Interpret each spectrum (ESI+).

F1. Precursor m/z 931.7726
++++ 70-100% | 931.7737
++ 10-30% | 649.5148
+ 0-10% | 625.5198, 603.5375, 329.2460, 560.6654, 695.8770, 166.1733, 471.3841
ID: Ion formula probably C59H104NaO6+.
Peaks: m/z 931.7737 C59H104NaO6+ (precursor) | m/z 649.5148 C41H70NaO4+ | m/z 603.5375 C39H71O4+ | m/z 471.3841 C31H51O3+ | m/z 329.2460 C20H34NaO2+

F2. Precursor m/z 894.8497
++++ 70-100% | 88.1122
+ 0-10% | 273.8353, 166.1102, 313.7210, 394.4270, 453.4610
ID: Composition C56H112NO6+; not identified further. Estimated probability 0.92.

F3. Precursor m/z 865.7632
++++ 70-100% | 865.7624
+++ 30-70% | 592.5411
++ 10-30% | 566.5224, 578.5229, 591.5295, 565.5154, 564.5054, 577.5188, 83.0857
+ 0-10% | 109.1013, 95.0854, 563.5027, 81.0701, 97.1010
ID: Ion formula probably C55H102NaO5+.
Peaks: m/z 865.7624 C55H102NaO5+ (precursor) | m/z 565.5154 C34H70NaO4+ | m/z 109.1013 C8H13+ | m/z 97.1010 C7H13+ | m/z 95.0854 C7H11+ | m/z 83.0857 C6H11+ | m/z 81.0701 C6H9+

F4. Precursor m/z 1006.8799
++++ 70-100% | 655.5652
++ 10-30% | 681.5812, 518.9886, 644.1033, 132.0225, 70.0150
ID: triacylglycerol; TG 62:7; C65H112O6; [M+NH4]+.
Peaks: m/z 681.5812 C45H77O4+ | m/z 655.5652 C43H75O4+

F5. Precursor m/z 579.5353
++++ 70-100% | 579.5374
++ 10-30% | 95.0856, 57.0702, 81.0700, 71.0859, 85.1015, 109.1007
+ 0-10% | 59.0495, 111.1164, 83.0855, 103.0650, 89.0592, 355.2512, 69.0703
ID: Composition C37H71O4+; not identified further. Class: Glycerolipids. Estimated probability 1.00.
Peaks: m/z 579.5374 C37H71O4+ (precursor) | m/z 111.1164 C8H15+ | m/z 109.1007 C8H13+ | m/z 95.0856 C7H11+ | m/z 85.1015 C6H13+ | m/z 83.0855 C6H11+ | m/z 81.0700 C6H9+ | m/z 71.0859 C5H11+ | m/z 69.0703 C5H9+ | m/z 59.0495 C3H7O+ | m/z 57.0702 C4H9+

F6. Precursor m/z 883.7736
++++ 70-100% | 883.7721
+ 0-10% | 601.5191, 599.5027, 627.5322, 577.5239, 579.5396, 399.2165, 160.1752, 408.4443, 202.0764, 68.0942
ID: Likely formula C55H104O6 ([M+Na]+, ion C55H104NaO6+). Class: Glycerolipids. Estimated probability 0.94.
Peaks: m/z 883.7721 C55H104NaO6+ (precursor) | m/z 627.5322 C39H72NaO4+ | m/z 599.5027 C37H68NaO4+

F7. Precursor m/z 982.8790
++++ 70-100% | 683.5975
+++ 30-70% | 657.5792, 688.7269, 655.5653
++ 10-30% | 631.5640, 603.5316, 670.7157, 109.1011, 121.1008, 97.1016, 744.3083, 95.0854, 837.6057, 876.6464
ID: Lipid: TG 60:5 (C63H112O6, [M+NH4]+).
Peaks: m/z 683.5975 C45H79O4+ | m/z 657.5792 C43H77O4+ | m/z 655.5653 C43H75O4+ | m/z 631.5640 C41H75O4+ | m/z 121.1008 C9H13+ | m/z 109.1011 C8H13+ | m/z 97.1016 C7H13+ | m/z 95.0854 C7H11+

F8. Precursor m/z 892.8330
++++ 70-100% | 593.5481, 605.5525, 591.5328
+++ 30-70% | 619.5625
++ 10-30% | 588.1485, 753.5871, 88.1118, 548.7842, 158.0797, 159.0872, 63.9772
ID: Composition C56H110NO6+; not identified further. Class: Glycerolipids. Estimated probability 1.00.
Peaks: m/z 605.5525 C39H73O4+ | m/z 593.5481 C38H73O4+ | m/z 591.5328 C38H71O4+

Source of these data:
Species: Homo sapiens
MS platform: Thermo Q Exactive Orbitrap
Sample metadata: strain: LNCaP AI; extract: butanol-methanol (1:1); method: positive polarity, reversed-phase C18; material: LNCaP AI cells; chromatography: Reversed phase; Acquity CSH C18 (100 x 2.1mm, 1.7um)
Title: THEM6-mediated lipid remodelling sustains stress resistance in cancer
